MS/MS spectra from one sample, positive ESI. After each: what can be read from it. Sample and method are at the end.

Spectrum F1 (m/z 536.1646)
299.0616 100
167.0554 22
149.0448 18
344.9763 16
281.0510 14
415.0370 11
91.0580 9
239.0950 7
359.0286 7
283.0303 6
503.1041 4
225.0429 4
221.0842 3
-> Unknown. Eluted at 12.3 min.

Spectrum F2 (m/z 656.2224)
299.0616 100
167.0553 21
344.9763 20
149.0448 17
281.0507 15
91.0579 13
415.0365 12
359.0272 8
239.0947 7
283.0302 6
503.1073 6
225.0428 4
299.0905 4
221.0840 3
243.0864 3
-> No annotation. Eluted at 12.5 min.

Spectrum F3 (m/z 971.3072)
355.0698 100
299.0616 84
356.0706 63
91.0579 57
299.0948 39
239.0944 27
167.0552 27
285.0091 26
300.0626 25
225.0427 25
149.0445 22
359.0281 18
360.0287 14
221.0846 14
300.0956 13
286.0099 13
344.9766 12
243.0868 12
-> Unassigned. Eluted at 12.2 min.

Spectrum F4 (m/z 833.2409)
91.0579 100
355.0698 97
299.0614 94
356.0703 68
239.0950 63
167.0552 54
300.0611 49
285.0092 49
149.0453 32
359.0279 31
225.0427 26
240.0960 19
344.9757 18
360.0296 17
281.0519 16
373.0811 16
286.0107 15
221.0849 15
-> Not annotated. Eluted at 12.3 min.

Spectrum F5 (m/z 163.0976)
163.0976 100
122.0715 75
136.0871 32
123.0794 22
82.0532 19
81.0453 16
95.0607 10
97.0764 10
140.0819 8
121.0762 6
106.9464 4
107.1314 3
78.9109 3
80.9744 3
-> Ion formula C8H11N4+; adduct and structure open. Eluted at 12.2 min.
Assigned peaks: m/z 81.0453 C4H5N2+ (C4H6N2 lost) | m/z 95.0607 C5H7N2+ (C3H4N2 lost) | m/z 97.0764 C5H9N2+ (C3H2N2 lost) | m/z 121.0762 C7H9N2+ (CH2N2 lost) | m/z 122.0715 C6H8N3+ (C2H3N lost) | m/z 123.0794 C6H9N3+• | m/z 136.0871 C7H10N3+ (HCN lost) | m/z 163.0976 C8H11N4+ precursor

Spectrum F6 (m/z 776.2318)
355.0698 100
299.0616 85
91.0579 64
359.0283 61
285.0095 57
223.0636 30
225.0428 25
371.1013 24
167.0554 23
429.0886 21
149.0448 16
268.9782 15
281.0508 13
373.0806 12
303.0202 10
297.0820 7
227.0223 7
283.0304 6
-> No confident match or formula. Eluted at 12.5 min.

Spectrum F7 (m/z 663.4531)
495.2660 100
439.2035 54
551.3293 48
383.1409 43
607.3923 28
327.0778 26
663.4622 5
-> Putatively Tris(2,4-di-tert-butylphenyl)phosphate (C42H63O4P, [M+H]+): CC(C)(C)c1ccc(OP(=O)(Oc2ccc(C(C)(C)C)cc2C(C)(C)C)Oc2ccc(C(C)(C)C)cc2C(C)(C)C)c(C(C)(C)C)c1. Class: Organic acids and derivatives / Organic phosphoric acids and derivatives. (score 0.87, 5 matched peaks). Eluted at 12.4 min.
Assigned peaks: m/z 383.1409 C22H24O4P+ | m/z 439.2035 C26H32O4P+ | m/z 495.2660 C30H40O4P+ (C12H24 lost) | m/z 551.3293 C34H48O4P+ (C8H16 lost) | m/z 607.3923 C38H56O4P+ (C4H8 lost) | m/z 663.4622 C42H64O4P+ precursor

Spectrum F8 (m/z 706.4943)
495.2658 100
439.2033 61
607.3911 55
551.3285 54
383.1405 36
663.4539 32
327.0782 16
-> Not annotated. Eluted at 12.3 min.

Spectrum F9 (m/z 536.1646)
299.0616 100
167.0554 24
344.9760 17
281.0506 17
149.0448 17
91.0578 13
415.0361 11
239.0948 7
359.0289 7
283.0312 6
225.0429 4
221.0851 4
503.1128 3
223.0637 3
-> Unassigned. Eluted at 12.7 min.

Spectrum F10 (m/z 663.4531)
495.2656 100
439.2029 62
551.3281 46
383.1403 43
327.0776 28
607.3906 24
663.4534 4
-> No annotation. Eluted at 12.2 min.

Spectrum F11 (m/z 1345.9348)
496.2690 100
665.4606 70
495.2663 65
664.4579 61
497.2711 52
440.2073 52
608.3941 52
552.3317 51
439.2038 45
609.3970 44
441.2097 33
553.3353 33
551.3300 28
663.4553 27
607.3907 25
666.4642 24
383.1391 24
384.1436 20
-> Unassigned. Eluted at 12.2 min.

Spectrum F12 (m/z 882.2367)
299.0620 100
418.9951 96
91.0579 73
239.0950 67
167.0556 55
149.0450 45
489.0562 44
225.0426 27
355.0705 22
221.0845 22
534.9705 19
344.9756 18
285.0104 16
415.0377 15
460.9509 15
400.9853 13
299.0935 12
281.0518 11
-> Unassigned. Eluted at 12.4 min.

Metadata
Source given for the study: environmental samples
MS platform: Q Exactive
Preparation in this study: Seawater (400 mL) solid phase extraction on PPL cartridges, eluted with 100% methanol; reverse phase C18 LC-MS/MS on Q Exactive.
Material: seawater dissolved organic matter
Method: C18 reverse phase, Q Exactive
Depth (m): 10
Extract: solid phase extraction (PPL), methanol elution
Setting: reef
Study: DOM samples from Aruba 2019
